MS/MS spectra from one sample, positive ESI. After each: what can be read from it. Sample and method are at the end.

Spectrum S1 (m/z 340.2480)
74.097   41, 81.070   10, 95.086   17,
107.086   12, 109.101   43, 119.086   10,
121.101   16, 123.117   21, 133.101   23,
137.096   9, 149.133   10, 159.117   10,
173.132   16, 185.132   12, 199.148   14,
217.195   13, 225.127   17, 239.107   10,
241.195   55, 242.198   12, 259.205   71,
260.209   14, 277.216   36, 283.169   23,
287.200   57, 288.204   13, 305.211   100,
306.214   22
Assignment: Composition C19H34NO4+; not identified further. Estimated probability 1.00. RT = 6.8 min.
Peaks:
- 81.070 C6H9+
- 95.086 C7H11+
- 107.086 C8H11+
- 109.101 C8H13+
- 119.086 C9H11+
- 137.096 C9H13O+
- 217.195 C16H25+
- 241.195 C18H25+
- 259.205 C18H27O+
- 277.216 C18H29O2+
- 287.200 C19H27O2+
- 305.211 C19H29O3+

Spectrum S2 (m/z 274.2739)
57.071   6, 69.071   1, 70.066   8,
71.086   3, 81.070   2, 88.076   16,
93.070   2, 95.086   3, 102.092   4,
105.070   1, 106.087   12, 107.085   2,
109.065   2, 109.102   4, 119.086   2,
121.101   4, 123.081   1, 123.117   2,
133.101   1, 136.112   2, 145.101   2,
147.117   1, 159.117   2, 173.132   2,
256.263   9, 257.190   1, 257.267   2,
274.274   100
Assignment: Composition C16H36NO2+; not identified further. Estimated probability 1.00. RT = 6.8 min.
Peaks:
- 57.071 C4H9+
- 69.071 C5H9+
- 71.086 C5H11+
- 81.070 C6H9+
- 93.070 C7H9+
- 95.086 C7H11+
- 107.085 C8H11+
- 109.102 C8H13+
- 256.263 C16H34NO+
- 274.274 precursor

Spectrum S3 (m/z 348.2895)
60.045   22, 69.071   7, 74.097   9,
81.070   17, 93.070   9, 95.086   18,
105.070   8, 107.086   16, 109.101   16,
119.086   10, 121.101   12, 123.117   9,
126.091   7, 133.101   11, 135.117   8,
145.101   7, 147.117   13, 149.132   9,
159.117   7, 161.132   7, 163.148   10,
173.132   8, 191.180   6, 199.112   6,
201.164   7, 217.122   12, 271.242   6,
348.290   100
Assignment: Composition C22H38NO2+; not identified further. Estimated probability 0.96. RT = 6.9 min.
Peaks:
- 60.045 C2H6NO+
- 69.071 C5H9+
- 74.097 C4H12N+
- 81.070 C6H9+
- 93.070 C7H9+
- 95.086 C7H11+
- 105.070 C8H9+
- 107.086 C8H11+
- 109.101 C8H13+
- 119.086 C9H11+
- 126.091 C7H12NO+
- 163.148 C12H19+
- 191.180 C14H23+
- 201.164 C15H21+
- 271.242 C20H31+
- 348.290 precursor

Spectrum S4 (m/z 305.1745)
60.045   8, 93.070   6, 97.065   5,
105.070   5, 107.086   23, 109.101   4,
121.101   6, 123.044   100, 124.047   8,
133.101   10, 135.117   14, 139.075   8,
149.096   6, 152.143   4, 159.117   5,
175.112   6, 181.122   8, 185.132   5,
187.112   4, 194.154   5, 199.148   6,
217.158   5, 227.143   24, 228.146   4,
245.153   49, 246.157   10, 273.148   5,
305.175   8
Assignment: Composition C18H25O4+; not identified further. Estimated probability 1.00. RT = 6.9 min.
Peaks:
- 93.070 C7H9+
- 97.065 C6H9O+
- 105.070 C8H9+
- 107.086 C8H11+
- 123.044 C7H7O2+
- 139.075 C8H11O2+
- 149.096 C10H13O+
- 175.112 C12H15O+
- 181.122 C11H17O2+
- 199.148 C15H19+
- 217.158 C15H21O+
- 227.143 C16H19O+
- 245.153 C16H21O2+
- 273.148 C17H21O3+
- 305.175 precursor

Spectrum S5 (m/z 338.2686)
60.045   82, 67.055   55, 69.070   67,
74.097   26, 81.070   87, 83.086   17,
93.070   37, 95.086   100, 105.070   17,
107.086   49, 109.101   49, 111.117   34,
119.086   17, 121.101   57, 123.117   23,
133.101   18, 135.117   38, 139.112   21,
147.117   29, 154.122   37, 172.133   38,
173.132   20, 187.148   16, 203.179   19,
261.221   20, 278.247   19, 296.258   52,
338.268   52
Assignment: Composition C20H36NO3+; not identified further. Estimated probability 1.00. RT = 6.9 min.
Peaks:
- 60.045 C2H6NO+
- 67.055 C5H7+
- 69.070 C5H9+
- 74.097 C4H12N+
- 81.070 C6H9+
- 83.086 C6H11+
- 93.070 C7H9+
- 95.086 C7H11+
- 105.070 C8H9+
- 107.086 C8H11+
- 109.101 C8H13+
- 111.117 C8H15+
- 119.086 C9H11+
- 139.112 C9H15O+
- 154.122 C9H16NO+
- 172.133 C9H18NO2+
- 203.179 C15H23+
- 261.221 C18H29O+
- 278.247 C18H32NO+
- 296.258 C18H34NO2+
- 338.268 precursor

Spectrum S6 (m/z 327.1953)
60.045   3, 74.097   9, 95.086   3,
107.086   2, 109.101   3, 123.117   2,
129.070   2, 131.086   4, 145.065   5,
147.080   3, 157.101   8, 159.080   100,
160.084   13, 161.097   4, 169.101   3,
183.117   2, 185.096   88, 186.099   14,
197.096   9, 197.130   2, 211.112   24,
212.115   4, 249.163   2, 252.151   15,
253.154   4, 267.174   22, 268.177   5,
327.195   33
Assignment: Composition C21H27O3+; not identified further. Estimated probability 1.00. RT = 7.0 min.
Peaks:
- 145.065 C10H9O+
- 159.080 C11H11O+
- 185.096 C13H13O+
- 197.096 C14H13O+
- 211.112 C15H15O+
- 252.151 C18H20O+•
- 267.174 C19H23O+
- 327.195 precursor

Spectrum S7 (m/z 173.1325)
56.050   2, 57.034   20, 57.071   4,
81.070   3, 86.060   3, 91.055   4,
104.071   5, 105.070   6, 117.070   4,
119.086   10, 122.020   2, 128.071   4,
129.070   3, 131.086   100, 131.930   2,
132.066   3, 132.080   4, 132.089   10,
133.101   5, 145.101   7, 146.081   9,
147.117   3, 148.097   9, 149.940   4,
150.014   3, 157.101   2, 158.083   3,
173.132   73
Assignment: Composition C13H17+; not identified further. Estimated probability 0.97. RT = 7.0 min.
Peaks:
- 57.071 C4H9+
- 91.055 C7H7+
- 105.070 C8H9+
- 119.086 C9H11+

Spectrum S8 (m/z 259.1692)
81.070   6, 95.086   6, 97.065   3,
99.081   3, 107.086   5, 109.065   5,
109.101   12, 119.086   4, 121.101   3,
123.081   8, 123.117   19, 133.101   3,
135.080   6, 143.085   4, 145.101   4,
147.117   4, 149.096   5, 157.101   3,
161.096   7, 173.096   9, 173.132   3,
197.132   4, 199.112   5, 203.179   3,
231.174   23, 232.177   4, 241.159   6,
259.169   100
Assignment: Composition C17H23O2+; not identified further. Estimated probability 0.99. RT = 7.0 min.
Peaks:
- 81.070 C6H9+
- 95.086 C7H11+
- 97.065 C6H9O+
- 99.081 C6H11O+
- 107.086 C8H11+
- 109.065 C7H9O+
- 109.101 C8H13+
- 119.086 C9H11+
- 123.081 C8H11O+
- 135.080 C9H11O+
- 143.085 C11H11+
- 149.096 C10H13O+
- 161.096 C11H13O+
- 173.096 C12H13O+
- 197.132 C15H17+
- 199.112 C14H15O+
- 203.179 C15H23+
- 231.174 C16H23O+
- 241.159 C17H21O+
- 259.169 precursor

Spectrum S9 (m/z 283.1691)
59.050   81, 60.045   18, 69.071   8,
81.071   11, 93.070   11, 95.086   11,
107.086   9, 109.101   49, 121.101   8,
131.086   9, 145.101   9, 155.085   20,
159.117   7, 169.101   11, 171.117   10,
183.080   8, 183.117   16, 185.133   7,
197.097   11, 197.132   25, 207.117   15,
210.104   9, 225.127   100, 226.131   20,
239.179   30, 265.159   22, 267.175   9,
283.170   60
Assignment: Composition C19H23O2+; not identified further. Estimated probability 1.00. RT = 7.0 min.
Peaks:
- 59.050 C3H7O+
- 69.071 C5H9+
- 81.071 C6H9+
- 93.070 C7H9+
- 95.086 C7H11+
- 107.086 C8H11+
- 109.101 C8H13+
- 155.085 C12H11+
- 169.101 C13H13+
- 183.080 C13H11O+
- 183.117 C14H15+
- 197.097 C14H13O+
- 197.132 C15H17+
- 207.117 C16H15+
- 225.127 C16H17O+
- 239.179 C18H23+
- 265.159 C19H21O+
- 283.170 precursor

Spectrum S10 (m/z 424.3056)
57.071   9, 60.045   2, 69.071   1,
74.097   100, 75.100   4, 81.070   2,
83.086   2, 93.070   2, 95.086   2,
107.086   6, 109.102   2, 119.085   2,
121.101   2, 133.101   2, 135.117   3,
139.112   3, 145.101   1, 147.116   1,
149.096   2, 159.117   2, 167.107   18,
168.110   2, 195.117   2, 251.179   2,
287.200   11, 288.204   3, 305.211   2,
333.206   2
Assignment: Composition C24H42NO5+; not identified further. Estimated probability 0.99. RT = 7.1 min.
Peaks:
- 57.071 C4H9+
- 107.086 C8H11+
- 167.107 C10H15O2+

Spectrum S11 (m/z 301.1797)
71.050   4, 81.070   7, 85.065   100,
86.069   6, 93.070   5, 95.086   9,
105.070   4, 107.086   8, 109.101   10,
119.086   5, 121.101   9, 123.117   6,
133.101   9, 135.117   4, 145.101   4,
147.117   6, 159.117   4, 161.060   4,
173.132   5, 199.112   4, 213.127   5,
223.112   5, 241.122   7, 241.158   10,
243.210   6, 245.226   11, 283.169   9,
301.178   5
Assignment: Composition C19H25O3+; not identified further. Estimated probability 0.99. RT = 7.1 min.
Peaks:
- 71.050 C4H7O+
- 81.070 C6H9+
- 85.065 C5H9O+
- 93.070 C7H9+
- 95.086 C7H11+
- 105.070 C8H9+
- 107.086 C8H11+
- 109.101 C8H13+
- 119.086 C9H11+
- 161.060 C10H9O2+
- 199.112 C14H15O+
- 213.127 C15H17O+
- 223.112 C16H15O+
- 241.122 C16H17O2+
- 241.158 C17H21O+
- 283.169 C19H23O2+
- 301.178 precursor

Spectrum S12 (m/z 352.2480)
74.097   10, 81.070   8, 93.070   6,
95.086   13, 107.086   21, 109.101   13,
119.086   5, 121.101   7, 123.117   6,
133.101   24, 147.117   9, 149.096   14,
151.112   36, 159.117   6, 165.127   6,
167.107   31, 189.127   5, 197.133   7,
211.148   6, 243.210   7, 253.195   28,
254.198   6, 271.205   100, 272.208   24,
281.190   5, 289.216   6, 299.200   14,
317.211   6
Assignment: C20H34NO4+; most likely C20H30O4 as [M+NH4]+. No structure assigned. Estimated probability 0.98. RT = 7.2 min.
Peaks:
- 81.070 C6H9+
- 93.070 C7H9+
- 95.086 C7H11+
- 107.086 C8H11+
- 109.101 C8H13+
- 119.086 C9H11+
- 149.096 C10H13O+
- 151.112 C10H15O+
- 165.127 C11H17O+
- 167.107 C10H15O2+
- 189.127 C13H17O+
- 243.210 C18H27+
- 253.195 C19H25+
- 271.205 C19H27O+
- 281.190 C20H25O+
- 289.216 C19H29O2+
- 299.200 C20H27O2+
- 317.211 C20H29O3+

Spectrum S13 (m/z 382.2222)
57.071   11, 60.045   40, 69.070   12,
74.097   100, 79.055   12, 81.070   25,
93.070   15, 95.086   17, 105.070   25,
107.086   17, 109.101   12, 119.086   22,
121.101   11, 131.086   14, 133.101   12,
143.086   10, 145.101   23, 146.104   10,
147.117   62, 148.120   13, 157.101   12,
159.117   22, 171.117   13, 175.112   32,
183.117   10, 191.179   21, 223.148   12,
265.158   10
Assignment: Composition C20H32NO6+; not identified further. Estimated probability 0.99. RT = 7.2 min.
Peaks:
- 57.071 C4H9+
- 69.070 C5H9+
- 79.055 C6H7+
- 81.070 C6H9+
- 93.070 C7H9+
- 95.086 C7H11+
- 105.070 C8H9+
- 107.086 C8H11+
- 109.101 C8H13+
- 119.086 C9H11+
- 143.086 C11H11+
- 175.112 C12H15O+
- 183.117 C14H15+
- 191.179 C14H23+
- 223.148 C17H19+

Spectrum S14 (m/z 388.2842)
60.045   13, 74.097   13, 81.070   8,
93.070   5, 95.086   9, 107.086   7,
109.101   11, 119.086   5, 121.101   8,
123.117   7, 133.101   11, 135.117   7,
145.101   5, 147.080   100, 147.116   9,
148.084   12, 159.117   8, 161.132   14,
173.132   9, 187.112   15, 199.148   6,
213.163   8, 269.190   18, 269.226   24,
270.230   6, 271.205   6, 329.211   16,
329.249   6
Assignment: Composition C24H38NO3+; not identified further. Estimated probability 0.91. RT = 7.2 min.
Candidates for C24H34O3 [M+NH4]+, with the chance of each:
- CC(C)c1ccc2c(c1)C(=O)CC1C(C)(C(=O)OC(C)(C)C)CCCC21C, p=0.15
- not listed, p=0.85
Peaks:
- 60.045 C2H6NO+
- 74.097 C4H12N+
- 81.070 C6H9+
- 93.070 C7H9+
- 95.086 C7H11+
- 107.086 C8H11+
- 109.101 C8H13+
- 119.086 C9H11+
- 147.080 C10H11O+
- 187.112 C13H15O+
- 199.148 C15H19+
- 213.163 C16H21+
- 269.190 C19H25O+
- 269.226 C20H29+
- 271.205 C19H27O+
- 329.211 C21H29O3+
- 329.249 C22H33O2+

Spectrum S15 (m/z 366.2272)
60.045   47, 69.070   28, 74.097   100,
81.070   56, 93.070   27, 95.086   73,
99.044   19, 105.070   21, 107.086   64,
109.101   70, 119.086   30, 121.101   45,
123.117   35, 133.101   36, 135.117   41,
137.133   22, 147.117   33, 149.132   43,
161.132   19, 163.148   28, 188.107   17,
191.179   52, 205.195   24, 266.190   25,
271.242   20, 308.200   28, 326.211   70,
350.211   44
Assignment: Composition C20H32NO5+; not identified further. Estimated probability 0.98. RT = 7.2 min.
Peaks:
- 69.070 C5H9+
- 81.070 C6H9+
- 93.070 C7H9+
- 95.086 C7H11+
- 99.044 C5H7O2+
- 105.070 C8H9+
- 107.086 C8H11+
- 109.101 C8H13+
- 119.086 C9H11+
- 137.133 C10H17+
- 163.148 C12H19+
- 188.107 C12H14NO+
- 191.179 C14H23+
- 205.195 C15H25+
- 266.190 C19H24N+

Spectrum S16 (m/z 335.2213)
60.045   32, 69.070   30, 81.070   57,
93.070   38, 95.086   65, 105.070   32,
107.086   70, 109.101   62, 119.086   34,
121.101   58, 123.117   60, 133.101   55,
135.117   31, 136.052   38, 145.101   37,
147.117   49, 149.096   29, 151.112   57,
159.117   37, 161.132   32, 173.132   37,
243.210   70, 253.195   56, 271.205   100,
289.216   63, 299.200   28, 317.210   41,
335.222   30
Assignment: C20H31O4+; most likely C20H30O4 as [M+H]+. No structure assigned. Estimated probability 0.96. RT = 7.2 min.
Peaks:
- 69.070 C5H9+
- 81.070 C6H9+
- 93.070 C7H9+
- 95.086 C7H11+
- 105.070 C8H9+
- 107.086 C8H11+
- 109.101 C8H13+
- 119.086 C9H11+
- 136.052 C8H8O2+•
- 149.096 C10H13O+
- 151.112 C10H15O+
- 243.210 C18H27+
- 253.195 C19H25+
- 271.205 C19H27O+
- 289.216 C19H29O2+
- 335.222 precursor

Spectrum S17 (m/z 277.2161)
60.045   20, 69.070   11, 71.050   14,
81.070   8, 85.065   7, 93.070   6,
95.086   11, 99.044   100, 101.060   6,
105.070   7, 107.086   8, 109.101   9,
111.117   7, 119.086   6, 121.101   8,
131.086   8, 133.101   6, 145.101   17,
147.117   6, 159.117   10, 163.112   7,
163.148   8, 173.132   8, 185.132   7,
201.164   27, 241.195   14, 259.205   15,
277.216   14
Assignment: Composition C18H29O2+; not identified further. Estimated probability 1.00. RT = 7.3 min.
Peaks:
- 69.070 C5H9+
- 71.050 C4H7O+
- 81.070 C6H9+
- 85.065 C5H9O+
- 93.070 C7H9+
- 95.086 C7H11+
- 99.044 C5H7O2+
- 101.060 C5H9O2+
- 105.070 C8H9+
- 107.086 C8H11+
- 109.101 C8H13+
- 111.117 C8H15+
- 119.086 C9H11+
- 163.112 C11H15O+
- 163.148 C12H19+
- 201.164 C15H21+
- 241.195 C18H25+
- 259.205 C18H27O+
- 277.216 precursor

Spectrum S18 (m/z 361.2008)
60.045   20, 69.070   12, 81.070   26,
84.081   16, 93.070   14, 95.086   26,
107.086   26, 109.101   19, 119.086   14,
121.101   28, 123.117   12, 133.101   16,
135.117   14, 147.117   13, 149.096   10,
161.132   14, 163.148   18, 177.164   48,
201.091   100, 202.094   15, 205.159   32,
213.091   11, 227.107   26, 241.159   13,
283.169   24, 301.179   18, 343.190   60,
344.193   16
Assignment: Precursor ion composition C21H29O5+; no structure assigned. RT = 7.3 min.
Peaks:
- 69.070 C5H9+
- 81.070 C6H9+
- 93.070 C7H9+
- 95.086 C7H11+
- 107.086 C8H11+
- 109.101 C8H13+
- 119.086 C9H11+
- 149.096 C10H13O+
- 163.148 C12H19+
- 177.164 C13H21+
- 201.091 C13H13O2+
- 205.159 C14H21O+
- 213.091 C14H13O2+
- 227.107 C15H15O2+
- 241.159 C17H21O+
- 283.169 C19H23O2+
- 343.190 C21H27O4+

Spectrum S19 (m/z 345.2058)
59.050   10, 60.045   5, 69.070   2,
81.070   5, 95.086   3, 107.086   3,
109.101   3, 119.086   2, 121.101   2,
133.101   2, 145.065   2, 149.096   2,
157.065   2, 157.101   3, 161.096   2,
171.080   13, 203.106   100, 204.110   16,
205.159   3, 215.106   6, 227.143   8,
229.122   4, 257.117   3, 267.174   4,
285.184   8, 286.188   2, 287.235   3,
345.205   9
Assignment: C21H29O4+; most likely C21H28O4 as [M+H]+. No structure assigned. Likely class: Prenol lipids. Estimated probability 0.93. RT = 7.4 min.
Candidates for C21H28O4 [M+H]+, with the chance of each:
- Methyl 15-hydroxy-7-oxodehydroabietate, COC(=O)C1(C)CCCC2(C)c3ccc(C(C)(C)O)cc3C(=O)CC12, p=0.38
- COC(=O)C1(C)CCCC2(C)c3cc(OC)c(C(C)=O)cc3CCC12, p=0.27
- COC(=O)C1(C)CCCC2(C)c3cc(O)c(C(C)C)cc3C(=O)CC12, p=0.05
- not listed, p=0.30
Peaks:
- 59.050 C3H7O+
- 81.070 C6H9+
- 171.080 C12H11O+
- 203.106 C13H15O2+
- 215.106 C14H15O2+
- 227.143 C16H19O+
- 229.122 C15H17O2+
- 285.184 C19H25O2+
- 345.205 precursor

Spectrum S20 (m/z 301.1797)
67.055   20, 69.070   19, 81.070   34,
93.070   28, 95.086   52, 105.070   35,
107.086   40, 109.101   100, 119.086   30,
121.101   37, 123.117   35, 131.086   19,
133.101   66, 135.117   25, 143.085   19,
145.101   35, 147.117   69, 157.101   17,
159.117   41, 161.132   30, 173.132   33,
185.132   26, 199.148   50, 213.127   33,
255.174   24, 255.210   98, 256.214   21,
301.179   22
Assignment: Composition C19H25O3+; not identified further. Estimated probability 1.00. RT = 7.5 min.
Peaks:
- 67.055 C5H7+
- 69.070 C5H9+
- 81.070 C6H9+
- 93.070 C7H9+
- 95.086 C7H11+
- 105.070 C8H9+
- 107.086 C8H11+
- 109.101 C8H13+
- 119.086 C9H11+
- 143.085 C11H11+
- 199.148 C15H19+
- 213.127 C15H17O+
- 255.174 C18H23O+
- 301.179 precursor

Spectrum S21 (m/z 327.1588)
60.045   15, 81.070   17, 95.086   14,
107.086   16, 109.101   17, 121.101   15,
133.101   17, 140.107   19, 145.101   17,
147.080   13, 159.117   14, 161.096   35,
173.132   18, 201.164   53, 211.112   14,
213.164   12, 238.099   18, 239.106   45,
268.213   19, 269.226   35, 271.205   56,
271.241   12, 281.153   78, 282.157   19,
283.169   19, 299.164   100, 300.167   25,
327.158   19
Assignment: Composition C20H23O4+; not identified further. Estimated probability 0.99. RT = 7.5 min.
Peaks:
- 81.070 C6H9+
- 95.086 C7H11+
- 107.086 C8H11+
- 109.101 C8H13+
- 147.080 C10H11O+
- 161.096 C11H13O+
- 211.112 C15H15O+
- 213.164 C16H21+
- 238.099 C16H14O2+•
- 239.106 C16H15O2+
- 281.153 C19H21O2+
- 283.169 C19H23O2+
- 299.164 C19H23O3+
- 327.158 precursor

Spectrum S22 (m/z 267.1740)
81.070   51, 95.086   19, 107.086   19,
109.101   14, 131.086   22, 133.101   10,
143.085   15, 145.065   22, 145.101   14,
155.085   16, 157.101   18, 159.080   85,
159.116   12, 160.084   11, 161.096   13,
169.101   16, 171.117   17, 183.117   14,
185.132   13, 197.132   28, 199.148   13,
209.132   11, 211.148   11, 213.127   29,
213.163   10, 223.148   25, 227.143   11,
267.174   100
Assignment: Composition C19H23O+; not identified further. Estimated probability 0.99. RT = 7.5 min.
Peaks:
- 81.070 C6H9+
- 95.086 C7H11+
- 107.086 C8H11+
- 109.101 C8H13+
- 143.085 C11H11+
- 145.065 C10H9O+
- 155.085 C12H11+
- 159.080 C11H11O+
- 161.096 C11H13O+
- 169.101 C13H13+
- 183.117 C14H15+
- 197.132 C15H17+
- 199.148 C15H19+
- 209.132 C16H17+
- 211.148 C16H19+
- 213.127 C15H17O+
- 223.148 C17H19+
- 227.143 C16H19O+
- 267.174 precursor

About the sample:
Source given for the study: environmental samples
MS platform: Q Exactive HF
Preparation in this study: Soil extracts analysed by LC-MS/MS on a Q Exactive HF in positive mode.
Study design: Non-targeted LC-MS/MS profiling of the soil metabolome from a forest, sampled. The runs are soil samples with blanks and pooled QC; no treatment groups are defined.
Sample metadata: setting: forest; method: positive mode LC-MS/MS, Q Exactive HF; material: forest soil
Project: Tuebingen Forest Soil Meta-Metabolome
Accession: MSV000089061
